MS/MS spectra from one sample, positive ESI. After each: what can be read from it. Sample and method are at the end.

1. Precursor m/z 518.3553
102.0661 2 C3H8N3O+
124.0800 2
133.0851 2
154.0838 3
177.1116 1
306.2035 6
307.2073 1
373.2814 3
419.2881 23
420.2913 5
421.2932 1
515.3502 1
518.3563 100 precursor
Result: Likely formula C27H49N3O5 ([M+Na]+, ion C27H49N3NaO5+). Observed at 674 s.

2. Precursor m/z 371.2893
95.0843 14 C7H11+
97.0998 4 C7H13+
98.0221 3 C4H4NO2+
99.0061 4 C4H3O3+
99.1156 2 C7H15+
109.1000 8 C8H13+
116.0331 17 C4H6NO3+
123.1161 4 C9H15+
133.0600 100 C4H9N2O3+
134.0630 3
137.1317 1 C10H17+
221.2266 1 C16H29+ loss of C4H10N2O4
239.2366 13 C16H31O+ loss of C4H8N2O3
240.2409 2
256.2632 18 C16H34NO+ loss of C4H5NO3
257.2659 3
354.2640 10 C20H36NO4+ loss of NH3
355.2682 2
Result: C20H38N2O4, [M+H]+, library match (level 2). SMILES N(C(=O)CCCCCCCCCCCCCCC)C(CC(N)=O)C(=O)O The spectrum does not place double bonds or branches. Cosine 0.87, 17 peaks. Observed at 677 s.

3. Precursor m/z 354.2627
95.0845 72 C7H11+
96.0866 6
97.1000 13 C7H13+
98.0219 16 C4H4NO2+
99.0069 35 C4H3O3+
99.1153 6 C7H15+
109.0998 45 C8H13+
111.1132 4
113.1308 5 C8H17+
116.0342 24 C4H6NO3+
116.1058 5 C6H14NO+
123.1155 12 C9H15+
137.1339 6
161.1277 4
221.2250 5 C16H29+ loss of C4H7NO4
239.2375 8 C16H31O+ loss of C4H5NO3
256.2642 100 C16H34NO+ loss of C4H2O3
257.2683 8
Result: Likely formula C20H35NO4 ([M+H]+, ion C20H36NO4+). Observed at 678 s.
Structure candidates for C20H35NO4 [M+H]+, most likely first: CCCCCCCCCCCCCCCC(=O)NC(=O)C=CC(=O)O (in silico), p=17%; (2,5-dihydroxy-1H-pyrrol-3-yl) hexadecanoate, CCCCCCCCCCCCCCCC(=O)Oc1cc(O)[nH]c1O, p=5%; other, p=78%

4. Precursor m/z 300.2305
95.0482 14 C6H7O+
95.0840 11 C7H11+
97.0997 9 C7H13+
103.0532 9 C8H7+ loss of C12H23NO
104.0603 2
105.0439 1
105.0686 100 C8H9+ loss of C12H21NO
106.0720 10
107.0837 2 C8H11+ loss of C12H19NO
109.0646 2 C7H9O+ loss of C13H21N
109.0996 3 C8H13+ loss of C12H17NO
119.0857 2 C9H11+ loss of C11H19NO
122.0960 2 C8H12N+ loss of C12H18O
123.0804 2 C8H11O+ loss of C12H19N
148.0747 1 C9H10NO+ loss of C11H20
161.1326 2 C12H17+ loss of C8H13NO
179.1424 10 C12H19O+ loss of C8H11N
300.2320 18 precursor
Result: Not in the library, but it fragments like N-(2-phenylethyl)deca-2,4-dienamide (CCCCCC=CC=CC(=O)NCCc1ccccc1) offset by +28.0313 = +C2H4. Ion C20H30NO+, neutral C20H29NO. Reads as C2H4 more (chain two carbons longer, or two methyls). The formula is firmer than the structure. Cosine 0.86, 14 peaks. Observed at 683 s.

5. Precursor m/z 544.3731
102.0665 11 C3H8N3O+
120.0799 100 C8H10N+
124.0794 10
133.0850 15
153.1270 31 C10H17O+
188.1433 33 C13H18N+
199.1808 10 C11H23N2O+
245.1860 22
272.2011 43 C18H26NO+
273.2043 8
290.2123 25 C18H28NO2+
300.1955 21 C19H26NO2+
301.2276 14 C19H29N2O+
318.2064 36 C19H28NO3+
329.2229 8 C20H29N2O2+
403.2955 15
431.2913 17
516.3790 26 C30H50N3O4+ loss of CO
Result: Likely formula C31H49N3O5 ([M+H]+, ion C31H50N3O5+). Observed at 693 s.

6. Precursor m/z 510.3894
153.1269 58 C10H17O+
154.1584 65 C10H20N+
199.1804 22 C11H23N2O+
200.1647 26 C11H22NO2+
227.1758 10
238.2166 100 C15H28NO+
239.2200 16
245.1858 50
256.2271 50 C15H30NO2+
266.2114 53 C16H28NO2+
267.2429 43 C16H31N2O+
284.2222 68 C16H30NO3+
295.2377 14 C17H31N2O2+
313.2487 23 C17H33N2O3+ loss of C11H19NO2
369.3109 37
397.3064 35
482.3951 96 C27H52N3O4+ loss of CO
483.3991 25
Result: Ion formula C28H52N3O5+; adduct and structure open. Observed at 697 s.

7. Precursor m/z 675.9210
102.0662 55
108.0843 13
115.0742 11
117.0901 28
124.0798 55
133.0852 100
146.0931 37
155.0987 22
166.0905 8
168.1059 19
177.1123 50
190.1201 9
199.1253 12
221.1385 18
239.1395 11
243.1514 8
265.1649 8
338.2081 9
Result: Unknown. Observed at 699 s.

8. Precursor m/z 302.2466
95.0842 2
97.0635 2
97.0996 12 C7H13+
103.0529 11 C8H7+ loss of C12H25NO
104.0598 3
105.0449 2
105.0687 100 C8H9+ loss of C12H23NO
106.0720 9
107.0851 4
109.0990 1
111.0805 2
121.0993 5 C9H13+ loss of C11H19NO
122.0958 7 C8H12N+ loss of C12H20O
163.1512 2
181.1578 11 C12H21O+ loss of C8H11N
182.1626 2
198.1847 2
302.2479 11 precursor
Result: Ion formula C20H32NO+; adduct and structure open. Observed at 703 s.

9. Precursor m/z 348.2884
97.1000 1 C7H13+
103.0535 3
105.0687 100 C8H9+
106.0722 7
109.1008 1 C8H13+
121.1010 1 C9H13+
122.0956 20 C8H12N+
123.0990 2
130.0642 3 C9H8N+
135.1156 1 C10H15+
148.0751 11 C9H10NO+
149.0780 1
190.1238 1
330.2794 15 C22H36NO+ loss of H2O
331.2824 4
Result: C22H37NO2, [M+H]+: 3-hydroxytetradecanoyl phenethylamine or an isomer (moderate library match). CCCCCCCCCCCC(O)CC(=O)NCCc1ccccc1 Chain isomers are possible. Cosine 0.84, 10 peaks. Observed at 705 s.

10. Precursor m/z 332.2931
95.0839 2
103.0532 3
105.0687 100 C8H9+
106.0720 9
122.0957 24 C8H12N+
123.0990 2
228.2323 2
332.2951 12 precursor
Result: Likely formula C22H37NO ([M+H]+, ion C22H38NO+). Observed at 780 s.
Structure candidates for C22H37NO [M+H]+, most likely first: phenylethylamide 331, CCCCCCCCCCCCCC(=O)NCCc1ccccc1, p=30%; other, p=70%

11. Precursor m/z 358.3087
95.0844 2
97.0999 2
103.0528 3
105.0687 100 C8H9+
106.0721 8
109.0996 1
122.0957 26 C8H12N+
123.0991 3
148.0753 2
204.1371 1
218.1541 1
358.3110 17 precursor
Result: Likely formula C24H39NO ([M+H]+, ion C24H40NO+). Observed at 793 s.

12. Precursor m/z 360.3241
95.0839 2 C7H11+
97.0995 1 C7H13+
103.0526 3 C8H7+
105.0686 100 C8H9+
106.0721 9
122.0956 30 C8H12N+
123.0988 2
256.2630 2 C16H34NO+ loss of C8H8
360.3267 20 precursor
Result: Level 2: C16 0 N-Acyl 2-phenylethylamine | C24H41NO | [M+H]+ | C(CCCCCCCCCCCCC)CC(=O)NCCc1ccccc1 Chain, branch and double-bond positions are not determined. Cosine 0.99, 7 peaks. Observed at 836 s.

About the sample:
Source: Photorhabdus or Xenorhabdus
Mass spectrometer: impact
Preparation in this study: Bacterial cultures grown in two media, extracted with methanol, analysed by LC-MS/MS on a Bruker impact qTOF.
Run details: extract: methanol; method: Bruker impact qTOF LC-MS/MS; material: bacterial culture extract
Data set: PhotoXeno Thai screen
Accession: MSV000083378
